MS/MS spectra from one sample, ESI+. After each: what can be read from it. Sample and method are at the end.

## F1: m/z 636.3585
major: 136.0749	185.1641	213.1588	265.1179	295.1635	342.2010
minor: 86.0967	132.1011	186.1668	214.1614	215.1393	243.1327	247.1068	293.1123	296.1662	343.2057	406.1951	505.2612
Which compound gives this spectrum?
C31H50N5O9+; most likely C31H49N5O9 as [M+H]+. No structure assigned. It comes off at 4.0 min.
Peaks:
  86.0967 C5H12N+
  132.1011 C6H14NO2+
  136.0749 C8H10NO+
  185.1641 C10H21N2O+
  213.1588 C11H21N2O2+
  215.1393 C10H19N2O3+
  243.1327 C11H19N2O4+
  247.1068 C13H15N2O3+
  265.1179 C13H17N2O4+
  293.1123 C14H17N2O5+
  295.1635 C15H23N2O4+
  342.2010 C16H28N3O5+
  406.1951 C20H28N3O6+

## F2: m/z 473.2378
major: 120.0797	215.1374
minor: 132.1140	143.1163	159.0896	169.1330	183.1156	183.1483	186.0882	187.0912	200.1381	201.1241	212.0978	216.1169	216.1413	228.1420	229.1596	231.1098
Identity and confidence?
Ion formula C24H33N4O6+; adduct and structure open. It comes off at 4.0 min.
Peaks:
  120.0797 C8H10N+
  169.1330 C9H17N2O+
  183.1156 C14H15+
  183.1483 C10H19N2O+
  200.1381 C9H18N3O2+
  215.1374 C10H19N2O3+

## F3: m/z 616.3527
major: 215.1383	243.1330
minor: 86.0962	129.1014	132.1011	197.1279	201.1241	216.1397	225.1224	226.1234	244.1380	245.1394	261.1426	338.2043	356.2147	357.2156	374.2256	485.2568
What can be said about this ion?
C28H50N5O10+; most likely C28H49N5O10 as [M+H]+. No structure assigned. It comes off at 4.1 min.
Peaks:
  86.0962 C5H12N+
  197.1279 C10H17N2O2+
  215.1383 C10H19N2O3+
  225.1224 C11H17N2O3+
  243.1330 C11H19N2O4+
  374.2256 C17H32N3O6+
  485.2568 C22H37N4O8+ (C6H13NO2 lost)

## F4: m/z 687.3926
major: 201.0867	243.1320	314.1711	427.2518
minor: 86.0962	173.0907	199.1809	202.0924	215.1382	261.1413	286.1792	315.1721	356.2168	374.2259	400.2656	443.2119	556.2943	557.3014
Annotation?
C31H55N6O11+; most likely C31H54N6O11 as [M+H]+. No structure assigned. It comes off at 4.1 min.
Peaks:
  86.0962 C5H12N+
  173.0907 C7H13N2O3+
  199.1809 C11H23N2O+
  215.1382 C10H19N2O3+
  286.1792 C18H24NO2+
  314.1711 C14H24N3O5+
  356.2168 C17H30N3O5+
  400.2656 C16H38N3O8+
  443.2119 C19H31N4O8+
  556.2943 C25H42N5O9+ (C6H13NO2 lost)

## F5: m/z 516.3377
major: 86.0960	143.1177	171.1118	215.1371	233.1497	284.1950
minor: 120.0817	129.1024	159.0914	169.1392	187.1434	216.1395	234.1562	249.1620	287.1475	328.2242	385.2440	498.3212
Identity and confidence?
C24H46N5O7+; most likely C24H45N5O7 as [M+H]+. No structure assigned. Class: Carboxylic acids and derivatives. It comes off at 4.1 min.
Peaks:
  86.0960 C5H12N+
  129.1024 C6H13N2O+
  143.1177 C7H15N2O+
  159.0914 C10H11N2+
  171.1118 C8H15N2O2+
  187.1434 C9H19N2O2+
  233.1497 C10H21N2O4+
  234.1562 C8H20N5O3+
  249.1620 C19H21+
  284.1950 C14H26N3O3+
  287.1475 C14H23O6+
  385.2440 C18H33N4O5+ (C6H13NO2 lost)

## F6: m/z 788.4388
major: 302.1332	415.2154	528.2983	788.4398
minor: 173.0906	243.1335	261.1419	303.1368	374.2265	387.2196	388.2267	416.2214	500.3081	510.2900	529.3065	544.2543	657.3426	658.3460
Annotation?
C35H62N7O13+; most likely C35H61N7O13 as [M+H]+. No structure assigned. Class: Carboxylic acids and derivatives. It comes off at 4.1 min.
Peaks:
  302.1332 C12H20N3O6+
  374.2265 C17H32N3O6+
  529.3065 C21H45N4O11+
  544.2543 C18H38N7O12+
  658.3460 C33H48N5O9+ (C2H14N2O4 lost)
  788.4398 C35H62N7O13+ precursor

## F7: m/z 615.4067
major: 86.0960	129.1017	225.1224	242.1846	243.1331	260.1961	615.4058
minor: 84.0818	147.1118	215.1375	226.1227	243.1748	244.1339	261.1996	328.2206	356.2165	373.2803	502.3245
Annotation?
C29H55N6O8+; most likely C29H54N6O8 as [M+H]+. No structure assigned. Class: Carboxylic acids and derivatives. It comes off at 4.2 min.
Peaks:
  86.0960 C5H12N+
  129.1017 C6H13N2O+
  147.1118 C6H15N2O2+
  215.1375 C10H19N2O3+
  225.1224 C11H17N2O3+
  243.1331 C11H19N2O4+
  243.1748 C17H23O+
  260.1961 C12H26N3O3+
  356.2165 C17H30N3O5+
  373.2803 C18H37N4O4+
  615.4058 C29H55N6O8+ precursor

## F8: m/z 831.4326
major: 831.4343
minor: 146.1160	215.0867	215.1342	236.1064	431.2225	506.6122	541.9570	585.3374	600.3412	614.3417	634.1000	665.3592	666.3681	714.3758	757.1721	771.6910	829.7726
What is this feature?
Not annotated. It comes off at 4.4 min.

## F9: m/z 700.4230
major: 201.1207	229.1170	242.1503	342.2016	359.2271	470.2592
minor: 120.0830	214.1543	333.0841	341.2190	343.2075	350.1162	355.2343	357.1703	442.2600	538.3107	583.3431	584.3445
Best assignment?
Ion formula C32H58N7O10+; adduct and structure open. Class: Carboxylic acids and derivatives. It comes off at 4.5 min.
Peaks:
  214.1543 C10H20N3O2+
  229.1170 C10H17N2O4+
  350.1162 C24H16NO2+
  359.2271 C16H31N4O5+
  442.2600 C15H36N7O8+
  470.2592 C21H36N5O7+
  538.3107 C27H44N3O8+ (C5H14N4O2 lost)

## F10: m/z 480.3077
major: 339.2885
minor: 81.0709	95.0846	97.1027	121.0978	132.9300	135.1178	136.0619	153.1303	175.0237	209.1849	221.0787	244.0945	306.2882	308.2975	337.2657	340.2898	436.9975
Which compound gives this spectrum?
LPE 18:1, C23H46NO7P, [M+H]+; lysophosphatidylethanolamine by its class-specific fragments. It comes off at 5.2 min.
Peaks:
  95.0846 C7H11+
  244.0945 C7H19NO6P+
  339.2885 C21H39O3+ (C2H8NO4P lost)

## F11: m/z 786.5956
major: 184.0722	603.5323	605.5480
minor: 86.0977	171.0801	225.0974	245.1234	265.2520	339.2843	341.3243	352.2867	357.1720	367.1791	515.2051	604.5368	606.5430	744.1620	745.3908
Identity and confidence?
Level 3: PC 36:2 | C44H84NO8P | [M+H]+. It comes off at 5.8 min.
Peaks:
  171.0801 C12H11O+
  265.2520 C18H33O+
  603.5323 C39H71O4+ (C5H14NO4P lost)
  605.5480 C39H73O4+ (C5H12NO4P lost)
  606.5430 C38H72NO4+ (C6H13O4P lost)

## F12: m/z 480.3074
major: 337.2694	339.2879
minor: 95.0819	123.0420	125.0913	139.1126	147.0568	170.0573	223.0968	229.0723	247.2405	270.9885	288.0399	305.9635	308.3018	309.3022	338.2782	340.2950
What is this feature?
LPE 18:1, C23H46NO7P, [M+H]+; lysophosphatidylethanolamine by its class-specific fragments. The chain is known only by its carbons and double bonds. It comes off at 5.9 min.
Peaks:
  170.0573 C4H13NO4P+
  223.0968 C12H15O4+
  247.2405 C18H31+
  339.2879 C21H39O3+ (C2H8NO4P lost)

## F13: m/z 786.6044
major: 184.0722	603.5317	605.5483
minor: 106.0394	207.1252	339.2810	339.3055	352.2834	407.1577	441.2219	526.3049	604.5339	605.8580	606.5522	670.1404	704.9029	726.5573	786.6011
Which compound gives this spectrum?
Unknown. It comes off at 5.9 min.

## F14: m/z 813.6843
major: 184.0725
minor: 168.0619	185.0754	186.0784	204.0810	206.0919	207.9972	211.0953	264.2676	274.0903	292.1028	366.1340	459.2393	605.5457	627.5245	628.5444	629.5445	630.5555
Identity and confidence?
sphingomyelin; SM 42:2;O2; C47H93N2O6P; [M+H]+. It comes off at 6.0 min.
Peaks:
  204.0810 C15H10N+
  264.2676 C18H34N+
  628.5444 C37H75NO4P+ (C10H19NO2 lost)
  630.5555 C37H77NO4P+ (C10H17NO2 lost)

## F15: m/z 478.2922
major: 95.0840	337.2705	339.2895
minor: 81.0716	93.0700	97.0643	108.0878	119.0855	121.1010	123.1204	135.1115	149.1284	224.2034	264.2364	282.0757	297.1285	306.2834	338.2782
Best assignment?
Lipid: LPE 18:2 (C23H44NO7P, [M+H]+). It comes off at 6.1 min.
Peaks:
  93.0700 C7H9+
  97.0643 C6H9O+
  119.0855 C9H11+
  121.1010 C9H13+
  339.2895 C21H39O3+ (C2H6NO4P lost)

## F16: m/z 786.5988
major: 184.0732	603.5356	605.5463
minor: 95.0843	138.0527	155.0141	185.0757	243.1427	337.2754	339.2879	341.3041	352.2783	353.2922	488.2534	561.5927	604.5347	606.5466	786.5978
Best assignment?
Lipid: PC 36:2 (C44H84NO8P, [M+H]+). It comes off at 6.2 min.
Peaks:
  95.0843 C7H11+
  339.2879 C21H39O3+
  605.5463 C39H73O4+ (C5H12NO4P lost)
  606.5466 C38H72NO4+ (C6H13O4P lost)
  786.5978 C44H85NO8P+ precursor

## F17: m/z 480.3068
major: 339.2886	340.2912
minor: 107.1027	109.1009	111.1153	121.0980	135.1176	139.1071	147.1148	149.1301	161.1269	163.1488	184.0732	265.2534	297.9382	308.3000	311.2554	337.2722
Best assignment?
Ion formula C23H47NO7P+; adduct and structure open. Class: Glycerophospholipids. It comes off at 6.4 min.
Peaks:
  109.1009 C8H13+
  337.2722 C21H37O3+ (C2H10NO4P lost)
  339.2886 C21H39O3+ (C2H8NO4P lost)

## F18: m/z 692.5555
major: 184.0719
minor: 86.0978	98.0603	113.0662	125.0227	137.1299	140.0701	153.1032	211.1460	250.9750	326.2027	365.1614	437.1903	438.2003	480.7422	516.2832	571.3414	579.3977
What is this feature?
Level 3: PC O-30:0 | C38H78NO7P | [M+H]+. Only the total of carbons and double bonds is known. It comes off at 6.4 min.
Peaks:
  98.0603 C5H8NO+
  125.0227 C6H5O3+
  140.0701 C7H10NO2+
  211.1460 C9H24O3P+

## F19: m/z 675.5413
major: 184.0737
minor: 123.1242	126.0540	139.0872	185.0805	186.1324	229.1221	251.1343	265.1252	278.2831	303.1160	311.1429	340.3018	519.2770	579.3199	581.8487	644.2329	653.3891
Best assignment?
Fragments are those of a sphingomyelin. Mass fits SM 32:1;O2, C37H75N2O6P, as [M+H]+. Sum composition; the individual chains are not resolved. It comes off at 6.4 min.
Peaks:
  126.0540 C6H8NO2+
  229.1221 C15H17O2+
  278.2831 C19H36N+

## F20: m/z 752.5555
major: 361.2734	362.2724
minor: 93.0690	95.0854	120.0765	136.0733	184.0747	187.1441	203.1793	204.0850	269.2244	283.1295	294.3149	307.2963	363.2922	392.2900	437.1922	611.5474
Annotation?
Ion formula C43H79NO7P+; adduct and structure open. Class: Glycerophospholipids. It comes off at 6.4 min.
Peaks:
  93.0690 C7H9+
  95.0854 C7H11+
  203.1793 C15H23+
  269.2244 C20H29+
  283.1295 C11H24O6P+
  294.3149 C20H40N+
  361.2734 C23H37O3+
  392.2900 C20H43NO4P+

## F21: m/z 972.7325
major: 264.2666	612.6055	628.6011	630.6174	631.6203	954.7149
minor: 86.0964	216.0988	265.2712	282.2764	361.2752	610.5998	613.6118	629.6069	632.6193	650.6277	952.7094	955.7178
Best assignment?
C54H102NO13+; most likely C54H101NO13 as [M+H]+. No structure assigned. Class: Sphingolipids. It comes off at 6.5 min.
Peaks:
  86.0964 C5H12N+
  264.2666 C18H34N+
  361.2752 C26H35N+•
  610.5998 C43H78O+•
  612.6055 C42H78NO+
  628.6011 C42H78NO2+
  630.6174 C42H80NO2+

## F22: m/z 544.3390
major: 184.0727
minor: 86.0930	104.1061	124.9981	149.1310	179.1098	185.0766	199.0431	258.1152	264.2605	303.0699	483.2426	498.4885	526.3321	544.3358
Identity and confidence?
Level 3: LPC 20:4 | C28H50NO7P | [M+H]+. It comes off at 6.6 min.
Peaks:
  104.1061 C5H14NO+
  544.3358 C28H51NO7P+ precursor

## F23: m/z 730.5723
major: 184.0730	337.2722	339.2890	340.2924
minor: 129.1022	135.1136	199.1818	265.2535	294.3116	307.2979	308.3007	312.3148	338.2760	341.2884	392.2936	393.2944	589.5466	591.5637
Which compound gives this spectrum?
Ion formula C41H81NO7P+; adduct and structure open. Class: Glycerophospholipids. It comes off at 6.6 min.
Peaks:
  307.2979 C21H39O+
  337.2722 C21H37O3+
  339.2890 C21H39O3+
  392.2936 C27H38NO+

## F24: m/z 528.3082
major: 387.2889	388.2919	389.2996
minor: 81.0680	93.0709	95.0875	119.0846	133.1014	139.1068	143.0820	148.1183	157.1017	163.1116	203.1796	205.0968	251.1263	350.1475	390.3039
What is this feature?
LPE 22:5, C27H46NO7P, [M+H]+; lysophosphatidylethanolamine by its class-specific fragments. It comes off at 6.6 min.
Peaks:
  119.0846 C9H11+
  133.1014 C10H13+
  163.1116 C11H15O+
  203.1796 C15H23+
  251.1263 C14H19O4+
  387.2889 C25H39O3+ (C2H8NO4P lost)

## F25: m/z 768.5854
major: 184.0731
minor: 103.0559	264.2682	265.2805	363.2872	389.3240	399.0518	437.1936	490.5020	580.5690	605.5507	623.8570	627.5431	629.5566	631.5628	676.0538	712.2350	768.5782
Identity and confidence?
ether phosphatidylcholine; PC O-36:4; C44H82NO7P; [M+H]+. It comes off at 6.6 min.
Peaks:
  264.2682 C18H34N+
  363.2872 C23H39O3+
  605.5507 C39H73O4+ (C5H10NO3P lost)
  627.5431 C38H76O4P+ (C6H7NO3 lost)
  631.5628 C41H75O4+ (C3H8NO3P lost)

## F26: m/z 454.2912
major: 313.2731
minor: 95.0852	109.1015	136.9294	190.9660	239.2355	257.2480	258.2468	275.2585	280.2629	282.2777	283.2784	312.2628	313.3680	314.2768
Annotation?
Level 3: LPE 16:0 | C21H44NO7P | [M+H]+. Branching and the place of the chain on the backbone are not determined. It comes off at 6.6 min.
Peaks:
  95.0852 C7H11+
  109.1015 C8H13+
  239.2355 C16H31O+
  257.2480 C16H33O2+ (C5H12NO5P lost)
  282.2777 C18H36NO+ (C3H9O6P lost)
  313.2731 C19H37O3+ (C2H8NO4P lost)

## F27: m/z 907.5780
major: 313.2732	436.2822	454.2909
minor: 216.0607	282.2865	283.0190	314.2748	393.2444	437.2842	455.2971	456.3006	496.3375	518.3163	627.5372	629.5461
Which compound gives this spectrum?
Ion formula C42H89N2O14P2+; adduct and structure open. Class: Glycerophospholipids. It comes off at 6.8 min.
Peaks:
  313.2732 C19H37O3+
  454.2909 C21H45NO7P+

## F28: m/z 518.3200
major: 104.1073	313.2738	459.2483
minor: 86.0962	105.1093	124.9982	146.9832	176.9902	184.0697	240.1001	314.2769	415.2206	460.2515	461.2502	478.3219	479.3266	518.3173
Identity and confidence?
Tentative: LPC 16:0 (C24H50NO7P, [M+Na]+). Branching and the place of the chain on the backbone are not determined. Belongs to lysophosphatidylcholine. It comes off at 6.8 min.
Peaks:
  86.0962 C5H12N+
  104.1073 C5H14NO+
  146.9832 C4H4O4P+
  313.2738 C19H37O3+
  415.2206 C19H37NaO6P+ (C5H13NO lost)
  459.2483 C21H41NaO7P+ (C3H9N lost)
  518.3173 C24H50NNaO7P+ precursor

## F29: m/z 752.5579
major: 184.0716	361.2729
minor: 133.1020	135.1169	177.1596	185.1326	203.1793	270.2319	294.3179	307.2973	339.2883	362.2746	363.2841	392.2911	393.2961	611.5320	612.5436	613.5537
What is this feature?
Ion formula C43H79NO7P+; adduct and structure open. Class: Glycerophospholipids. It comes off at 6.9 min.
Peaks:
  135.1169 C10H15+
  185.1326 C14H17+
  203.1793 C15H23+
  307.2973 C21H39O+
  339.2883 C21H39O3+
  361.2729 C23H37O3+
  392.2911 C20H43NO4P+
  612.5436 C37H75NO3P+ (C6H4O4 lost)
  613.5537 C41H73O3+ (C2H6NO4P lost)

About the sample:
Species: Homo sapiens
Acquired on: maXis
Clinical group: cystic fibrosis
Material: sputum
Method: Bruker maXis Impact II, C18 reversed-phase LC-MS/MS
Extract: ethyl acetate and methanol
Study: Longitudinal CF Sputum Samples
